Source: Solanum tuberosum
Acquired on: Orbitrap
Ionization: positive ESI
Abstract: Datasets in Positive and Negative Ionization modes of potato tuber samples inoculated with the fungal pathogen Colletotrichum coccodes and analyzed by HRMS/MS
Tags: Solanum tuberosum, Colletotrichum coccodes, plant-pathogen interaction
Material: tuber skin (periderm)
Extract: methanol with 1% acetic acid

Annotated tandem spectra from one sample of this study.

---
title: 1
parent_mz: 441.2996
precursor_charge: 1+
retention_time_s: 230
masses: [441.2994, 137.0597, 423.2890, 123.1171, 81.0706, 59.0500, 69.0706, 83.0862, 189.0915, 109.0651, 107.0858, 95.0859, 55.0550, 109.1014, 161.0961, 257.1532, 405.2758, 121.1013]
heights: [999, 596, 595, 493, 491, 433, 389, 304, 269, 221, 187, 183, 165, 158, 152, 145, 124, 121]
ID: The ion is C28H41O4+.
Fragment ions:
55.0550 = C4H7+
59.0500 = C3H7O+
69.0706 = C5H9+
81.0706 = C6H9+
83.0862 = C6H11+
95.0859 = C7H11+
107.0858 = C8H11+
109.0651 = C7H9O+
109.1014 = C8H13+
121.1013 = C9H13+
123.1171 = C9H15+
137.0597 = C8H9O2+
161.0961 = C11H13O+
189.0915 = C12H13O2+
257.1532 = C17H21O2+
423.2890 = C28H39O3+
441.2994 = precursor

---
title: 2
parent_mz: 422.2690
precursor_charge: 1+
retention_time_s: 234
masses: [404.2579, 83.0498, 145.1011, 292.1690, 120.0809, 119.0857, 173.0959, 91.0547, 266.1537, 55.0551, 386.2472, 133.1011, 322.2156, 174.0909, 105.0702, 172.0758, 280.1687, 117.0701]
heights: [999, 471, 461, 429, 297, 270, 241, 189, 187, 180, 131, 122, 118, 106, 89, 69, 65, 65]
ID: The ion is C27H36NO3+.
Fragment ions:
55.0551 = C4H7+
83.0498 = C5H7O+
91.0547 = C7H7+
105.0702 = C8H9+
117.0701 = C9H9+
119.0857 = C9H11+
120.0809 = C8H10N+
133.1011 = C10H13+
145.1011 = C11H13+
172.0758 = C11H10NO+
173.0959 = C12H13O+
174.0909 = C11H12NO+
266.1537 = C18H20NO+
386.2472 = C27H32NO+
404.2579 = C27H34NO2+

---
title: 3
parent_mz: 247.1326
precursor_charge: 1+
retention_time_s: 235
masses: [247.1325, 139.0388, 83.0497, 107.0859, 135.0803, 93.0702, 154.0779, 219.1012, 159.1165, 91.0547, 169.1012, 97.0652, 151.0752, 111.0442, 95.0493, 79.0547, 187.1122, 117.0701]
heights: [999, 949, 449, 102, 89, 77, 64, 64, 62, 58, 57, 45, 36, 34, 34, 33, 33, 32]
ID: The ion is C15H19O3+.
Fragment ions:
83.0497 = C5H7O+
91.0547 = C7H7+
93.0702 = C7H9+
97.0652 = C6H9O+
107.0859 = C8H11+
135.0803 = C9H11O+
139.0388 = C7H7O3+
159.1165 = C12H15+
169.1012 = C13H13+
219.1012 = C13H15O3+
247.1325 = precursor

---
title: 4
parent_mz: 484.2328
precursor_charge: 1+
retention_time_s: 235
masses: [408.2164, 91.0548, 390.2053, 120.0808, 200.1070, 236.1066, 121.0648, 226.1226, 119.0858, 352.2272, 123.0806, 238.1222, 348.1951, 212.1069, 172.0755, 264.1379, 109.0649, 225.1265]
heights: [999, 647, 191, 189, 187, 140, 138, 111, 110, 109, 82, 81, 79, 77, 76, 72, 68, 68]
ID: The ion is C27H34NO7+.
Fragment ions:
91.0548 = C7H7+
109.0649 = C7H9O+
119.0858 = C9H11+
120.0808 = C8H10N+
121.0648 = C8H9O+
123.0806 = C8H11O+
172.0755 = C11H10NO+
200.1070 = C13H14NO+
212.1069 = C14H14NO+
226.1226 = C15H16NO+
236.1066 = C16H14NO+
264.1379 = C18H18NO+
352.2272 = C23H30NO2+
390.2053 = C22H30O6+•
408.2164 = C25H30NO4+

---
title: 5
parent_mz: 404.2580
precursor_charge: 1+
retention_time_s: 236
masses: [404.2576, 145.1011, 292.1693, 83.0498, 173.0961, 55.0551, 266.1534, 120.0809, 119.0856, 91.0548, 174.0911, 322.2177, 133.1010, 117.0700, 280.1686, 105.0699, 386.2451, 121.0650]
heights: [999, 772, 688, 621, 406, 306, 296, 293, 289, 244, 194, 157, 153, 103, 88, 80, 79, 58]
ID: The ion is C27H34NO2+. May be an in-source fragment of 2.
Fragment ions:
55.0551 = C4H7+
83.0498 = C5H7O+
91.0548 = C7H7+
105.0699 = C8H9+
117.0700 = C9H9+
119.0856 = C9H11+
120.0809 = C8H10N+
121.0650 = C8H9O+
133.1010 = C10H13+
145.1011 = C11H13+
173.0961 = C12H13O+
174.0911 = C11H12NO+
292.1693 = C20H22NO+
322.2177 = C22H28NO+
404.2576 = precursor

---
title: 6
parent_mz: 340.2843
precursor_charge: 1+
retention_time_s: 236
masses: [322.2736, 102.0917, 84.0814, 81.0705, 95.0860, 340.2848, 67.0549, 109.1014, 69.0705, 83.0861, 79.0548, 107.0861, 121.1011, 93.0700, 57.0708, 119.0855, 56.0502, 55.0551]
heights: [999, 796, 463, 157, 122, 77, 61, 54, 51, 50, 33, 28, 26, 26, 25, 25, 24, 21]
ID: The ion is C20H38NO3+.
Fragment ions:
67.0549 = C5H7+
69.0705 = C5H9+
81.0705 = C6H9+
83.0861 = C6H11+
84.0814 = C5H10N+
95.0860 = C7H11+
102.0917 = C5H12NO+
109.1014 = C8H13+
322.2736 = C20H36NO2+
340.2848 = precursor

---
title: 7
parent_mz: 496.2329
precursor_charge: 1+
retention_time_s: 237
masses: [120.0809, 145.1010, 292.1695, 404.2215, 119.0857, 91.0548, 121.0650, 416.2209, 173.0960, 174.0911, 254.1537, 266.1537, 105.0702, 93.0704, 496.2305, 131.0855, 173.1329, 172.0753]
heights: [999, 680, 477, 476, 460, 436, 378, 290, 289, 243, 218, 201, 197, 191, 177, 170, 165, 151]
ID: The ion is C28H34NO7+.
Fragment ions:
91.0548 = C7H7+
93.0704 = C7H9+
105.0702 = C8H9+
119.0857 = C9H11+
120.0809 = C8H10N+
121.0650 = C8H9O+
131.0855 = C10H11+
145.1010 = C11H13+
172.0753 = C11H10NO+
173.0960 = C12H13O+
173.1329 = C13H17+
174.0911 = C11H12NO+
254.1537 = C17H20NO+
266.1537 = C18H20NO+
292.1695 = C20H22NO+
404.2215 = C26H30NO3+
416.2209 = C24H32O6+•
496.2305 = precursor

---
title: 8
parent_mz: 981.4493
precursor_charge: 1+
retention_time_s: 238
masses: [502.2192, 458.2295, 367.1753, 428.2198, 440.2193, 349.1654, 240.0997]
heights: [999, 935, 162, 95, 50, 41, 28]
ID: The ion is C56H66N2NaO12+.
Fragment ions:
349.1654 = C19H25O6+
367.1753 = C19H27O7+
428.2198 = C26H31NNaO3+
440.2193 = C27H31NNaO3+
458.2295 = C27H33NNaO4+

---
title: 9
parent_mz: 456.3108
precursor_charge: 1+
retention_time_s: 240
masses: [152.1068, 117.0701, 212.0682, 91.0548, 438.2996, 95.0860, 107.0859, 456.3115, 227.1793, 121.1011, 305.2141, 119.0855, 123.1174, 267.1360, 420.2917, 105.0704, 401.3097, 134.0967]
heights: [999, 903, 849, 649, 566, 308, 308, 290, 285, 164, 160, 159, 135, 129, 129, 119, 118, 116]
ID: The ion is C28H42NO4+.
Fragment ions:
91.0548 = C7H7+
95.0860 = C7H11+
105.0704 = C8H9+
107.0859 = C8H11+
117.0701 = C9H9+
119.0855 = C9H11+
121.1011 = C9H13+
123.1174 = C9H15+
134.0967 = C9H12N+
152.1068 = C9H14NO+
227.1793 = C17H23+
305.2141 = C22H27N+•
420.2917 = C28H38NO2+
438.2996 = C28H40NO3+
456.3115 = precursor

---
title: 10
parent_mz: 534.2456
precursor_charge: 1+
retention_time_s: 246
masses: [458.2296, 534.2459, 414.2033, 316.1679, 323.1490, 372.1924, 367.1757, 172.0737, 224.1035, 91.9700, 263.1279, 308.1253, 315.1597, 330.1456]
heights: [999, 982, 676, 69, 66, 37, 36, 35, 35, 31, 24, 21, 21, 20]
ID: C29H37NNaO7+; most likely C29H37NO7 as [M+Na]+. No structure assigned.
Fragment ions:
316.1679 = C20H23NNaO+
323.1490 = C17H23O6+
414.2033 = C25H29NNaO3+
458.2296 = C27H33NNaO4+
534.2459 = precursor

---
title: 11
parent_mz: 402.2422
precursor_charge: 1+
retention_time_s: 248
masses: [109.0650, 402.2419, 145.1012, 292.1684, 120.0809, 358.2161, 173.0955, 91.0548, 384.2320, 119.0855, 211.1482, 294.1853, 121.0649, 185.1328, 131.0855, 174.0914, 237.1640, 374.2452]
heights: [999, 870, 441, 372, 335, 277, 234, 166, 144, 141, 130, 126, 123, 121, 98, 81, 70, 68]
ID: The ion is C27H32NO2+.
Fragment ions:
91.0548 = C7H7+
109.0650 = C7H9O+
119.0855 = C9H11+
120.0809 = C8H10N+
121.0649 = C8H9O+
131.0855 = C10H11+
145.1012 = C11H13+
174.0914 = C11H12NO+
185.1328 = C14H17+
211.1482 = C16H19+
237.1640 = C18H21+
294.1853 = C20H24NO+
358.2161 = C25H28NO+
384.2320 = C27H30NO+
402.2419 = precursor

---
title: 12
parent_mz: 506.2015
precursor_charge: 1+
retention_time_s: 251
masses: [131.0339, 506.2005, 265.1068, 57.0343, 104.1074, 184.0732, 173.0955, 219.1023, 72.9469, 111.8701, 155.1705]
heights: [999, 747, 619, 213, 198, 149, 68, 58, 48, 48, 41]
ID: C25H32NO10+; most likely C25H28O10 as [M+NH4]+. No structure assigned. Likely class: Benzene and substituted derivatives.
Possible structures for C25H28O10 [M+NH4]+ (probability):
CC(C)(c1ccc(OCC(COC=O)OC=O)cc1)c1ccc(OCC(COC=O)OC=O)cc1 (in silico), p=0.21
other, p=0.79
Fragment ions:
57.0343 = C3H5O+
131.0339 = C5H7O4+
184.0732 = C9H12O4+•
219.1023 = C13H15O3+
265.1068 = C14H17O5+
506.2005 = precursor

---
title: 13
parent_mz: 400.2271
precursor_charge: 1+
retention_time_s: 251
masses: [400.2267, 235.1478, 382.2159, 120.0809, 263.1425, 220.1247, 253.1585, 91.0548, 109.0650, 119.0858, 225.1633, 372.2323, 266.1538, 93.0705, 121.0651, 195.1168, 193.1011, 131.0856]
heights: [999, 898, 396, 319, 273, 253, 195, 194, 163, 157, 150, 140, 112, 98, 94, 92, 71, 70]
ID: The ion is C27H30NO2+.
Fragment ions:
91.0548 = C7H7+
93.0705 = C7H9+
109.0650 = C7H9O+
119.0858 = C9H11+
120.0809 = C8H10N+
121.0651 = C8H9O+
131.0856 = C10H11+
193.1011 = C15H13+
195.1168 = C15H15+
220.1247 = C17H16+•
235.1478 = C18H19+
253.1585 = C18H21O+
266.1538 = C18H20NO+
372.2323 = C26H30NO+
382.2159 = C27H28NO+
400.2267 = precursor

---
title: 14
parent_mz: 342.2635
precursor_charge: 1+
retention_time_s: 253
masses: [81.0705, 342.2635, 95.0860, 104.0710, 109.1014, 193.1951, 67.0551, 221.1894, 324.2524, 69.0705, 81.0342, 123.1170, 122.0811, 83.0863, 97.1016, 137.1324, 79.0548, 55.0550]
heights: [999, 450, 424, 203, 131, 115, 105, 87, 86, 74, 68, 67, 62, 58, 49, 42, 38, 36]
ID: The ion is C19H36NO4+.
Fragment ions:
67.0551 = C5H7+
69.0705 = C5H9+
81.0342 = C5H5O+
81.0705 = C6H9+
83.0863 = C6H11+
95.0860 = C7H11+
97.1016 = C7H13+
104.0710 = C4H10NO2+
109.1014 = C8H13+
122.0811 = C4H12NO3+
123.1170 = C9H15+
137.1324 = C10H17+
193.1951 = C14H25+
342.2635 = precursor

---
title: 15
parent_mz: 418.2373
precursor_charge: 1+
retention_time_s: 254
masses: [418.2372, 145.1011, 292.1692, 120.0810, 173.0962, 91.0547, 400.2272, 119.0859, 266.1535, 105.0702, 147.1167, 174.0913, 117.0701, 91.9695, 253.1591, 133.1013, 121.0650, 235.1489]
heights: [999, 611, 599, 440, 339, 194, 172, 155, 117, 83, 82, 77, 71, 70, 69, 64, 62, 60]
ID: The ion is C27H32NO3+.
Fragment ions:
91.0547 = C7H7+
105.0702 = C8H9+
117.0701 = C9H9+
119.0859 = C9H11+
120.0810 = C8H10N+
121.0650 = C8H9O+
133.1013 = C10H13+
145.1011 = C11H13+
147.1167 = C11H15+
173.0962 = C12H13O+
174.0913 = C11H12NO+
235.1489 = C18H19+
253.1591 = C18H21O+
266.1535 = C18H20NO+
292.1692 = C20H22NO+
400.2272 = C27H30NO2+
418.2372 = precursor

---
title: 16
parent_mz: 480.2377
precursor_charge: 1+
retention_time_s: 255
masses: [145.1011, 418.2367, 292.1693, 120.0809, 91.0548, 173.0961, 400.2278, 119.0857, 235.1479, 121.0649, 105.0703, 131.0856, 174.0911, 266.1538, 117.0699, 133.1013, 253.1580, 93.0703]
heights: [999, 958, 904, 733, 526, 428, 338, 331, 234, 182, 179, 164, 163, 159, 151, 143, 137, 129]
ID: C28H34NO6+; most likely C28H33NO6 as [M+H]+. No structure assigned. Likely class: Isoindoles and derivatives.
Possible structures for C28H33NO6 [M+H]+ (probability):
CC1=CC2C=CCC(C)C(=O)C(C)(O)C=COC(=O)OC23C(=O)NC(Cc2ccccc2)C3C1C (in silico), p=0.06
C=C1C(C)C2C(Cc3ccccc3)NC(=O)C23OC(=O)OCC=C(C)C(=O)C(C)CC=CC3C1O (in silico), p=0.04
other, p=0.90
Fragment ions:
91.0548 = C7H7+
93.0703 = C7H9+
105.0703 = C8H9+
117.0699 = C9H9+
119.0857 = C9H11+
120.0809 = C8H10N+
121.0649 = C8H9O+
131.0856 = C10H11+
133.1013 = C10H13+
145.1011 = C11H13+
173.0961 = C12H13O+
174.0911 = C11H12NO+
235.1479 = C18H19+
266.1538 = C18H20NO+
292.1693 = C20H22NO+
400.2278 = C27H30NO2+

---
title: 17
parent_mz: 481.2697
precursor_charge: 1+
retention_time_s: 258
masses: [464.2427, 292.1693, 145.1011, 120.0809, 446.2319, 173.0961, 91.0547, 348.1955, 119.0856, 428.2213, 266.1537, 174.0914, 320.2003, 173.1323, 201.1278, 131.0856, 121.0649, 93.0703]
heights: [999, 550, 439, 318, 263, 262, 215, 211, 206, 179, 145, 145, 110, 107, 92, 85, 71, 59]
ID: The ion is C28H37N2O5+.
Fragment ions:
91.0547 = C7H7+
93.0703 = C7H9+
119.0856 = C9H11+
120.0809 = C8H10N+
121.0649 = C8H9O+
131.0856 = C10H11+
145.1011 = C11H13+
173.0961 = C12H13O+
173.1323 = C13H17+
174.0914 = C11H12NO+
201.1278 = C14H17O+
266.1537 = C18H20NO+
292.1693 = C20H22NO+
320.2003 = C22H26NO+
348.1955 = C23H26NO2+
428.2213 = C28H30NO3+
446.2319 = C28H32NO4+
464.2427 = C28H34NO5+

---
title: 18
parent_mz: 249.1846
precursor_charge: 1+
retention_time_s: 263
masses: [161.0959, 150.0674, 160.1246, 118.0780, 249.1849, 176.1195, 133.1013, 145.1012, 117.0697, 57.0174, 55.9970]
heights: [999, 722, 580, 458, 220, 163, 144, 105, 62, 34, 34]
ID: The ion is C16H25O2+.
Fragment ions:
117.0697 = C9H9+
118.0780 = C9H10+•
133.1013 = C10H13+
145.1012 = C11H13+
150.0674 = C9H10O2+•
160.1246 = C12H16+•
161.0959 = C11H13O+
176.1195 = C12H16O+•
249.1849 = precursor

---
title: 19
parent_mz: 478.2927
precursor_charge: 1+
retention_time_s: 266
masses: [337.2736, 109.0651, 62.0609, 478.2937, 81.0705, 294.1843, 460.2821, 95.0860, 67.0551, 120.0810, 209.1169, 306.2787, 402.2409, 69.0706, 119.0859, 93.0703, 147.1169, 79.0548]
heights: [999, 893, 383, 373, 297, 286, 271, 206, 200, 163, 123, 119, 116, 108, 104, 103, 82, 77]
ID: lysophosphatidylethanolamine; LPE 18:2; C23H44NO7P; [M+H]+.
Fragment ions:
62.0609 = C2H8NO+
67.0551 = C5H7+
69.0706 = C5H9+
79.0548 = C6H7+
81.0705 = C6H9+
93.0703 = C7H9+
95.0860 = C7H11+
109.0651 = C7H9O+
119.0859 = C9H11+
120.0810 = C8H10N+
147.1169 = C11H15+
209.1169 = C12H17O3+
294.1843 = C13H29NO4P+
306.2787 = C20H36NO+
337.2736 = C21H37O3+
402.2409 = C20H37NO5P+
460.2821 = C23H43NO6P+
478.2937 = precursor

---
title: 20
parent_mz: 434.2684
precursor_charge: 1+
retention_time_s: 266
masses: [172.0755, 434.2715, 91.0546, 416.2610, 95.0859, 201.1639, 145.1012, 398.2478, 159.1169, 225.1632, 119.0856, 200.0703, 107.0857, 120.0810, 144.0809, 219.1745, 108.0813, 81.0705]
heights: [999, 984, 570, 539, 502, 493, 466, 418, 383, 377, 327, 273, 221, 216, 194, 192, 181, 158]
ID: The ion is C28H36NO3+.
Fragment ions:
81.0705 = C6H9+
91.0546 = C7H7+
95.0859 = C7H11+
107.0857 = C8H11+
108.0813 = C7H10N+
119.0856 = C9H11+
120.0810 = C8H10N+
144.0809 = C10H10N+
145.1012 = C11H13+
159.1169 = C12H15+
172.0755 = C11H10NO+
200.0703 = C12H10NO2+
201.1639 = C15H21+
219.1745 = C15H23O+
398.2478 = C28H32NO+
416.2610 = C28H34NO2+
434.2715 = precursor

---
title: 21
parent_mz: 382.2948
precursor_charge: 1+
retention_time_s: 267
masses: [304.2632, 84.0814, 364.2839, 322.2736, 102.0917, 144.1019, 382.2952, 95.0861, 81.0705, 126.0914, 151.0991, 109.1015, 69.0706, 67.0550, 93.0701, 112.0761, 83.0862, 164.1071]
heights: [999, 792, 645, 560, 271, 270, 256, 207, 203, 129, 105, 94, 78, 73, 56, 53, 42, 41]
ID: The ion is C22H40NO4+. Likely class: Pyrrolidines.
Fragment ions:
67.0550 = C5H7+
69.0706 = C5H9+
81.0705 = C6H9+
83.0862 = C6H11+
84.0814 = C5H10N+
93.0701 = C7H9+
95.0861 = C7H11+
102.0917 = C5H12NO+
109.1015 = C8H13+
112.0761 = C6H10NO+
126.0914 = C7H12NO+
144.1019 = C7H14NO2+
151.0991 = C9H13NO+•
164.1071 = C10H14NO+
304.2632 = C20H34NO+
322.2736 = C20H36NO2+
364.2839 = C22H38NO3+
382.2952 = precursor

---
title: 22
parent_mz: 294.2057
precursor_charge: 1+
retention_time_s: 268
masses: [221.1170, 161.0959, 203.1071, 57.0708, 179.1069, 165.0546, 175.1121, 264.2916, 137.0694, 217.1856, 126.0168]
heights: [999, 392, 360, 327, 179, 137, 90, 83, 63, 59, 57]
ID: The ion is C17H28NO3+. Likely class: Benzene and substituted derivatives.
Fragment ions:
57.0708 = C4H9+
161.0959 = C11H13O+
165.0546 = C9H9O3+
175.1121 = C12H15O+
179.1069 = C11H15O2+
221.1170 = C13H17O3+

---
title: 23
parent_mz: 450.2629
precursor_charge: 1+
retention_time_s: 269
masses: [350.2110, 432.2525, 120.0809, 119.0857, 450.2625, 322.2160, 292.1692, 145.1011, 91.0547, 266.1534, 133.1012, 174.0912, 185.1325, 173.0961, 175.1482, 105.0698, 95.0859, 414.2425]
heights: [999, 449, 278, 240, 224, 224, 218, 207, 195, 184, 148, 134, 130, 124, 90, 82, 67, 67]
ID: The ion is C28H36NO4+.
Fragment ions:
91.0547 = C7H7+
95.0859 = C7H11+
105.0698 = C8H9+
119.0857 = C9H11+
120.0809 = C8H10N+
133.1012 = C10H13+
145.1011 = C11H13+
173.0961 = C12H13O+
174.0912 = C11H12NO+
175.1482 = C13H19+
185.1325 = C14H17+
266.1534 = C18H20NO+
292.1692 = C20H22NO+
322.2160 = C22H28NO+
350.2110 = C23H28NO2+
414.2425 = C28H32NO2+
432.2525 = C28H34NO3+
450.2625 = precursor

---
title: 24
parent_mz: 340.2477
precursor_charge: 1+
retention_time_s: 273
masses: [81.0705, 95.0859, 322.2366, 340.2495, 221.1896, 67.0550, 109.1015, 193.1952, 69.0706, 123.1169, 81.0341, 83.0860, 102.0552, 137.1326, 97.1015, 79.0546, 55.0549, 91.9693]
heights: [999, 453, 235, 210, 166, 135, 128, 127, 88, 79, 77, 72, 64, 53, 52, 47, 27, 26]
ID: The ion is C19H34NO4+.
Fragment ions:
67.0550 = C5H7+
69.0706 = C5H9+
79.0546 = C6H7+
81.0341 = C5H5O+
81.0705 = C6H9+
83.0860 = C6H11+
95.0859 = C7H11+
97.1015 = C7H13+
102.0552 = C4H8NO2+
109.1015 = C8H13+
123.1169 = C9H15+
137.1326 = C10H17+
193.1952 = C14H25+
221.1896 = C15H25O+
340.2495 = precursor

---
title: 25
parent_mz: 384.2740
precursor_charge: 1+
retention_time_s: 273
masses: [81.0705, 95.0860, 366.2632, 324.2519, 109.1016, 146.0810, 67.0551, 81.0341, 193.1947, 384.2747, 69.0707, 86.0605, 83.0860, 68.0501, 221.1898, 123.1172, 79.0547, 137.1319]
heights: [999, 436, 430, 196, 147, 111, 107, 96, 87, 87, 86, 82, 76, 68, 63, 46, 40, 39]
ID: C21H38NO5+; most likely C21H37NO5 as [M+H]+. No structure assigned.
Fragment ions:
67.0551 = C5H7+
68.0501 = C4H6N+
69.0707 = C5H9+
79.0547 = C6H7+
81.0341 = C5H5O+
81.0705 = C6H9+
83.0860 = C6H11+
86.0605 = C4H8NO+
95.0860 = C7H11+
109.1016 = C8H13+
123.1172 = C9H15+
146.0810 = C6H12NO3+
193.1947 = C14H25+
221.1898 = C15H25O+
384.2747 = precursor

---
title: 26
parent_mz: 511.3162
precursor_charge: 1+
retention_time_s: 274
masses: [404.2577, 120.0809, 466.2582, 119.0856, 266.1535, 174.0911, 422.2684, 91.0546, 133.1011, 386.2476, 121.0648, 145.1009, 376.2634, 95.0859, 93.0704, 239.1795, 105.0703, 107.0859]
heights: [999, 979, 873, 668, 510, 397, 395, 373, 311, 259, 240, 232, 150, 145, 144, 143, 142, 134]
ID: The ion is C30H43N2O5+.
Fragment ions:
91.0546 = C7H7+
93.0704 = C7H9+
95.0859 = C7H11+
105.0703 = C8H9+
107.0859 = C8H11+
119.0856 = C9H11+
120.0809 = C8H10N+
121.0648 = C8H9O+
133.1011 = C10H13+
145.1009 = C11H13+
174.0911 = C11H12NO+
239.1795 = C18H23+
266.1535 = C18H20NO+
376.2634 = C26H34NO+
386.2476 = C27H32NO+
404.2577 = C27H34NO2+
422.2684 = C27H36NO3+
466.2582 = C28H36NO5+

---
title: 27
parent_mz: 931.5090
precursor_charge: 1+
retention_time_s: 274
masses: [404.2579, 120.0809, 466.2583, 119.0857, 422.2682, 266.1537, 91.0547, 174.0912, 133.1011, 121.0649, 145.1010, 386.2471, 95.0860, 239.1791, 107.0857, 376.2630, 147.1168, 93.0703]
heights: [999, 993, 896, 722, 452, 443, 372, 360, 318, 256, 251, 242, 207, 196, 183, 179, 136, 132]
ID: The ion is C56H71N2O10+. Another ion of the same compound would help confirm this.
Fragment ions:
91.0547 = C7H7+
93.0703 = C7H9+
95.0860 = C7H11+
107.0857 = C8H11+
119.0857 = C9H11+
120.0809 = C8H10N+
121.0649 = C8H9O+
133.1011 = C10H13+
145.1010 = C11H13+
147.1168 = C11H15+
174.0912 = C11H12NO+
239.1791 = C18H23+
266.1537 = C18H20NO+
376.2630 = C26H34NO+
386.2471 = C27H32NO+
404.2579 = C27H34NO2+
422.2682 = C27H36NO3+
466.2583 = C28H36NO5+

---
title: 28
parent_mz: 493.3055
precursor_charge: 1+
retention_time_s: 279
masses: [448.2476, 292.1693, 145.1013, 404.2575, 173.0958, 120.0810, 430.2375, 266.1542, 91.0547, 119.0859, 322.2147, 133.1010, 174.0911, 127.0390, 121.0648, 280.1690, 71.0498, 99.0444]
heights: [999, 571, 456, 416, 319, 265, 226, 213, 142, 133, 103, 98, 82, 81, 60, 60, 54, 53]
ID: The ion is C30H41N2O4+.
Fragment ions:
71.0498 = C4H7O+
91.0547 = C7H7+
99.0444 = C5H7O2+
119.0859 = C9H11+
120.0810 = C8H10N+
121.0648 = C8H9O+
127.0390 = C6H7O3+
133.1010 = C10H13+
145.1013 = C11H13+
173.0958 = C12H13O+
174.0911 = C11H12NO+
266.1542 = C18H20NO+
292.1693 = C20H22NO+
322.2147 = C19H30O4+•
430.2375 = C28H32NO3+
448.2476 = C28H34NO4+

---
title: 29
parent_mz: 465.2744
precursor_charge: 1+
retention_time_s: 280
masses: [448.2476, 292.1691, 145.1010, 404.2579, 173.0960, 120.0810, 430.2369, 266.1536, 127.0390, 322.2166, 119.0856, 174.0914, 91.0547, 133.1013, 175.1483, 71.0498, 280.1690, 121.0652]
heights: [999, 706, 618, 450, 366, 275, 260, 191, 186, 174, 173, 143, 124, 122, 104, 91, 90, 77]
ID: The ion is C28H37N2O4+.
Possible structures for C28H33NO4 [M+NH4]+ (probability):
arthriniumnin A, CC1=CCC(=O)OC23C(=O)NC(Cc4ccccc4)C2C(C)C(C)=CC3C=CCC(C)C1=O, p=0.22
other, p=0.78
Fragment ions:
71.0498 = C4H7O+
91.0547 = C7H7+
119.0856 = C9H11+
120.0810 = C8H10N+
121.0652 = C8H9O+
127.0390 = C6H7O3+
133.1013 = C10H13+
145.1010 = C11H13+
173.0960 = C12H13O+
174.0914 = C11H12NO+
175.1483 = C13H19+
266.1536 = C18H20NO+
292.1691 = C20H22NO+
322.2166 = C22H28NO+
404.2579 = C27H34NO2+
430.2369 = C28H32NO3+
448.2476 = C28H34NO4+
